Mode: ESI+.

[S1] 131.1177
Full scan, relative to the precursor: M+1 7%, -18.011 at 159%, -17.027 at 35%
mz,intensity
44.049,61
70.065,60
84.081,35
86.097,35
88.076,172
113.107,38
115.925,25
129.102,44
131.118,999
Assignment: Formula C6H14N2O, ion [M+H]+. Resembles 1-Piperazineethanol (C(O)CN1CCNCC1) but not peak for peak; possibly an isomer. Observed at 474 s. CE 50.
Assigned peaks: 44.049 C2H6N+ (C4H9NO lost) | 70.065 C4H8N+ (C2H7NO lost) | 84.081 C5H10N+ (CH5NO lost) | 88.076 C4H10NO+ (C2H5N lost) | 113.107 C6H13N2+ (H2O lost) | 131.118 precursor

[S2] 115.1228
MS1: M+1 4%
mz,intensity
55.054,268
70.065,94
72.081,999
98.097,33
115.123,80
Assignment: C6H15N2+; most likely C6H14N2 as [M+H]+. No structure assigned. Confidence 0.74. Observed at 474 s. CE 50.
Structure candidates for C6H14N2 [M+H]+, most likely first: 5% 2,4,5-trimethylimidazolidine, CC1NC(C)C(C)N1 | 4% 2-methyl-1,3-diazepane, CC1NCCCCN1 | 4% N'-ethenylbutane-1,4-diamine, C=CNCCCCN | 3% 2-(aziridin-1-yl)-2-methylpropan-1-amine, CC(C)(CN)N1CC1 | 84% not listed
Assigned peaks: 55.054 C4H7+ (C2H8N2 lost) | 70.065 C4H8N+ (C2H7N lost) | 72.081 C4H10N+ (C2H5N lost) | 115.123 precursor

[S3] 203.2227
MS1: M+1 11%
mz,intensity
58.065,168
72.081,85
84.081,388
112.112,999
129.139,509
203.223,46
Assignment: Neutral formula C10H26N4 ([M+H]+); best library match Spermine, SMILES NCCCNCCCCNCCCN. No standard was run, so an isomer is possible. Compound class: Organonitrogen compounds. Observed at 475 s. CE 50.
Assigned peaks: 58.065 C3H8N+ (C7H19N3 lost) | 72.081 C4H10N+ (C6H17N3 lost) | 84.081 C5H10N+ (C5H17N3 lost) | 129.139 C7H17N2+ (*CCCCNCCCN) | 203.223 precursor

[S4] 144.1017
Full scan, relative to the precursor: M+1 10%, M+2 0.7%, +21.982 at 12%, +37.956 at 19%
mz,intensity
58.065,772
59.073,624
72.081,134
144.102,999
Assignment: Ion formula C7H14NO2+; adduct and structure open. Confidence 1.00. Observed at 475 s. CE 50.
Structure candidates for C7H14NO2 [M]+, most likely first: 15% trimethyl-(2-oxooxolan-3-yl)azanium, C[N+](C)(C)C1CCOC1=O | 7% 4-(trimethylammonio)but-2-enoate, C[N+](C)(C)CC=CC(=O)O | 78% not listed
Assigned peaks: 58.065 C3H8N+ (C4H6O2 lost) | 72.081 C4H10N+ (C3H4O2 lost) | 144.102 precursor

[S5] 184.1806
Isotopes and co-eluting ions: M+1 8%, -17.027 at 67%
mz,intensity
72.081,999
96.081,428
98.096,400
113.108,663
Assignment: C10H22N3+; most likely C10H21N3 as [M+H]+. No structure assigned. Confidence 0.91. Observed at 475 s. CE 50.
Structure candidates for C10H21N3 [M+H]+, most likely first: 18% N'-(3,4,5,6-tetrahydro-2H-azepin-7-yl)butane-1,4-diamine, NCCCCNC1=NCCCCC1 | 82% not listed
Assigned peaks: 72.081 C4H10N+ (C6H12N2 lost) | 96.081 C6H10N+ (C4H12N2 lost) | 98.096 C6H12N+ (C4H10N2 lost) | 113.108 C6H13N2+ (C4H9N lost)

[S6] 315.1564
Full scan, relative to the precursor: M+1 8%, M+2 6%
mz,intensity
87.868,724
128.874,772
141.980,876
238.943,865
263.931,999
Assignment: No confident match or formula. Observed at 475 s. CE 50.

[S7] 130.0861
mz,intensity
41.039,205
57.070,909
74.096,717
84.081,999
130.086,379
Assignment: C6H12NO2+; most likely C6H11NO2 as [M+H]+. No structure assigned. Confidence 0.96. Observed at 475 s. CE 50.
Structure candidates for C6H11NO2 [M+H]+, most likely first: 21% Pipecolic acid, O=C(O)C1CCCCN1 | 3% 2-imino-4-methylpentanoic acid, CC(C)CC(=N)C(=O)O | 76% not listed
Assigned peaks: 41.039 C3H5+ (C3H7NO2 lost) | 57.070 C4H9+ (C2H3NO2 lost) | 74.096 C4H12N+ (C2O2 lost) | 84.081 C5H10N+ (CH2O2 lost) | 130.086 precursor

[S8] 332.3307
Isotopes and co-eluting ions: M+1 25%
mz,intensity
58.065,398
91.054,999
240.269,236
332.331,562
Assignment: Benzyl-dimethyl-tetradecylammonium, CCCCCCCCCCCCCC[N+](C)(C)Cc1ccccc1 or a close isomer (C23H42N, [M]+). Likely class: Benzene and substituted derivatives. Confidence 0.96. Observed at 475 s. CE 50.
Structure candidates for C23H42N [M]+, most likely first: 96% Benzyl-dimethyl-tetradecylammonium, CCCCCCCCCCCCCC[N+](C)(C)Cc1ccccc1 | 4% not listed
Assigned peaks: 58.065 C3H8N+ | 91.054 C7H7+ | 240.269 C16H34N+ (C7H8 lost) | 332.331 precursor

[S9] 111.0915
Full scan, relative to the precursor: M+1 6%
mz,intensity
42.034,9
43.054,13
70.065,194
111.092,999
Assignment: Ion formula C6H11N2+; adduct and structure open. Confidence 0.99. Observed at 476 s. CE 50.
Assigned peaks: 42.034 C2H4N+ (C4H7N lost) | 43.054 C3H7+ (C3H4N2 lost) | 70.065 C4H8N+ (C2H3N lost) | 111.092 precursor

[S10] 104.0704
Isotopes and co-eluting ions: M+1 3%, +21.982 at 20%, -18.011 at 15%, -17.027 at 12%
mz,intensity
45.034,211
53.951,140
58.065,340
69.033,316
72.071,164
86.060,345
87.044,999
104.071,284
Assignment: Tentative: gamma-Aminobutyric acid (C4H9NO2, [M+H]+), NCCCC(=O)O, or a close isomer. Could also be 3-aminoisobutanoic acid (CC(CN)C(=O)O). Class: Carboxylic acids and derivatives. Observed at 476 s. CE 50.
Assigned peaks: 45.034 C2H5O+ (C2H5NO lost) | 58.065 C3H8N+ (CH2O2 lost) | 69.033 C4H5O+ (H2O + NH3 lost) | 86.060 C4H8NO+ (H2O lost) | 87.044 C4H7O2+ (NH3 lost) | 104.071 precursor

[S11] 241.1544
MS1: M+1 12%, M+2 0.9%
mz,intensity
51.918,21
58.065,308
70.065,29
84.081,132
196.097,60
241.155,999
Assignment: Ion formula C12H21N2O3+; adduct and structure open. Confidence 0.99. Observed at 476 s. CE 50.
Structure candidates, most likely first: 30% N,N-dimethyl-prolyl-proline, C[N+]1(C)CCCC1C(=O)N1CCCC1C(=O)O as [M]+ | 3% CN(C)CC1(C(=O)N2CCCC2C(=O)O)CC1 as [M+H]+ (in silico) | 3% CN(C)CCC=CC(=O)N1CCCC1C(=O)O as [M+H]+ (in silico) | 64% not listed
Assigned peaks: 58.065 C3H8N+ (C9H13NO3 lost) | 70.065 C4H8N+ (C8H13NO3 lost) | 84.081 C5H10N+ (C7H11NO3 lost) | 196.097 C10H14NO3+ (C2H7N lost) | 241.155 precursor

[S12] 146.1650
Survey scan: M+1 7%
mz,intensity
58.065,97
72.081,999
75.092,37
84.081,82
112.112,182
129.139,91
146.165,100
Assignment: spermidine, C7H19N3, [M+H]+, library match (level 2). SMILES NCCCCNCCCN. Observed at 476 s. CE 50.
Assigned peaks: 58.065 C3H8N+ (C4H12N2 lost) | 72.081 C4H10N+ (*CCCCN) | 75.092 C3H11N2+ (C4H9N lost) | 129.139 C7H17N2+ (NH3 lost) | 146.165 precursor

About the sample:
Mass spectrometer: Thermo Orbitrap Exploris 240
Run type: pooled QC
Sample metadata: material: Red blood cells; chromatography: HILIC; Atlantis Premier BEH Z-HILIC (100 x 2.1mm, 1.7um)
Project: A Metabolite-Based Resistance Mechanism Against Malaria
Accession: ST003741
